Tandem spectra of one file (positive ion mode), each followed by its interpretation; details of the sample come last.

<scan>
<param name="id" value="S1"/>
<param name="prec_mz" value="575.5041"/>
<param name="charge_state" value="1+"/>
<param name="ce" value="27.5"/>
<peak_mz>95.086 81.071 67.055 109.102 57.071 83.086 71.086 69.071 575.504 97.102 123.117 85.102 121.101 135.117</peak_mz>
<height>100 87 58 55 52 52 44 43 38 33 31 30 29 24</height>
<ion>"C7H11+" "C6H9+" "C5H7+" "C8H13+" "C4H9+" "C6H11+" "C5H11+" "C5H9+" "precursor" "C7H13+" "" "C6H13+" "" ""</ion>
</scan>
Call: The ion is C37H67O4+. Class: Glycerolipids. RT = 1268 s

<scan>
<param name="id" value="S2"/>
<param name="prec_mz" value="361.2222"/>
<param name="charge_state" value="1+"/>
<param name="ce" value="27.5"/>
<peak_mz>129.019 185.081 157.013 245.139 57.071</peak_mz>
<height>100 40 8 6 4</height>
<ion>"C5H5O4+" "C9H13O4+" "C6H5O5+" "" "C4H9+"</ion>
</scan>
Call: [M+H]+, C18H32O7, CCCCOC(=O)CC(O)(CC(=O)OCCCC)C(=O)OCCCC, Tributyl citrate [level 2] Regioisomers cannot be ruled out by MS2. RT = 1268 s

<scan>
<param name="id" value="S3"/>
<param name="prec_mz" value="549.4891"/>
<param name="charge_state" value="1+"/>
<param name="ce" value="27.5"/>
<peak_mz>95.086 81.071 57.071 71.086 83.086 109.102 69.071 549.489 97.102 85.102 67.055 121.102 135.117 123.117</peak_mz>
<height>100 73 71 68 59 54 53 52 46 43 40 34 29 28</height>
<ion>"C7H11+" "C6H9+" "C4H9+" "C5H11+" "C6H11+" "C8H13+" "C5H9+" "precursor" "C7H13+" "C6H13+" "C5H7+" "" "" ""</ion>
</scan>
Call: C35H65O4+; most likely C35H66O5 as [M+H-H2O]+. No structure assigned. RT = 1268 s

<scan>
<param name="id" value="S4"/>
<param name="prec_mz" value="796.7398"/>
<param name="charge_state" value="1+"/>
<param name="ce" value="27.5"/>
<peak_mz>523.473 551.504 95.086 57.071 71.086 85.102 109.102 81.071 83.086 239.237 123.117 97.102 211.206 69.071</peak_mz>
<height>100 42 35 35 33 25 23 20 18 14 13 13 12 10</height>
<ion>"C33H63O4+" "C35H67O4+" "C7H11+" "C4H9+" "C5H11+" "C6H13+" "C8H13+" "C6H9+" "C6H11+" "C16H31O+" "" "C7H13+" "C14H27O+" "C5H9+"</ion>
</scan>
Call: Level 3: TG 46:0 | C49H94O6 | [M+NH4]+. Sum composition; the individual chains are not resolved. RT = 1269 s

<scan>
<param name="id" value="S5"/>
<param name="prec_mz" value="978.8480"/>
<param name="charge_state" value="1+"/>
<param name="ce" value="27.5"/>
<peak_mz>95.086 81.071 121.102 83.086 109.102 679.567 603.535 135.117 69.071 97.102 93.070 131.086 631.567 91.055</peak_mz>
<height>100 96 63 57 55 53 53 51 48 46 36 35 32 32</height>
<ion>"C7H11+" "C6H9+" "" "C6H11+" "C8H13+" "C45H75O4+" "C39H71O4+" "" "C5H9+" "C7H13+" "C7H9+" "C10H11+" "C41H75O4+" "C7H7+"</ion>
</scan>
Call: triacylglycerol; TG 60:7; C63H108O6; [M+NH4]+. RT = 1269 s

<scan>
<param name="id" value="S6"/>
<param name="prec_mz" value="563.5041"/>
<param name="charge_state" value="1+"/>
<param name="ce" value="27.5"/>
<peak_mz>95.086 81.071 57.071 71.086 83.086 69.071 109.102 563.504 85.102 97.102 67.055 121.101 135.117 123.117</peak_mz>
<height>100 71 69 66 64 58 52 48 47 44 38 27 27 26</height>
<ion>"C7H11+" "C6H9+" "C4H9+" "C5H11+" "C6H11+" "C5H9+" "C8H13+" "precursor" "C6H13+" "C7H13+" "C5H7+" "" "" ""</ion>
</scan>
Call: The ion is C36H67O4+. RT = 1270 s

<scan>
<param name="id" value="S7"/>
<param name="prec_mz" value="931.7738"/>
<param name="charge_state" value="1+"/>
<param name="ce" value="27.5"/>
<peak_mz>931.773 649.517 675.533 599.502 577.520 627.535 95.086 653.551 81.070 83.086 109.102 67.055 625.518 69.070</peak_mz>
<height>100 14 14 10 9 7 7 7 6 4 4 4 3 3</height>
<ion>"precursor" "C41H70NaO4+" "" "C37H68NaO4+" "" "C39H72NaO4+" "C7H11+" "" "C6H9+" "C6H11+" "C8H13+" "C5H7+" "C39H70NaO4+" "C5H9+"</ion>
</scan>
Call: C59H104NaO6+; most likely C59H104O6 as [M+Na]+. No structure assigned. Class: Glycerolipids. RT = 1270 s

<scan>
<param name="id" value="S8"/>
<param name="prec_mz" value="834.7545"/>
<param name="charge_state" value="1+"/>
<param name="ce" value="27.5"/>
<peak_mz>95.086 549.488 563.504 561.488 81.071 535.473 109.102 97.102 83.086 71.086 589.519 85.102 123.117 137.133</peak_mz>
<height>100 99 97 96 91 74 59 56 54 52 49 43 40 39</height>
<ion>"C7H11+" "C35H65O4+" "" "C36H65O4+" "C6H9+" "C34H63O4+" "C8H13+" "C7H13+" "C6H11+" "C5H11+" "C38H69O4+" "C6H13+" "" "C10H17+"</ion>
</scan>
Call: [M+NH4]+ of TG 49:2, C52H96O6 (rule-based lipid annotation). Sum composition; the individual chains are not resolved. RT = 1270 s

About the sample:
Source: Homo sapiens
Acquired on: Thermo Q Exactive Orbitrap
Preparation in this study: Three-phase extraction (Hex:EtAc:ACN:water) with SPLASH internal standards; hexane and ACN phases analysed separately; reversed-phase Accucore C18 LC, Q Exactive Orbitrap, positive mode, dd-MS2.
Extract: hexane phase (neutral lipids)
Clinical group: healthy
Material: adipose tissue
Run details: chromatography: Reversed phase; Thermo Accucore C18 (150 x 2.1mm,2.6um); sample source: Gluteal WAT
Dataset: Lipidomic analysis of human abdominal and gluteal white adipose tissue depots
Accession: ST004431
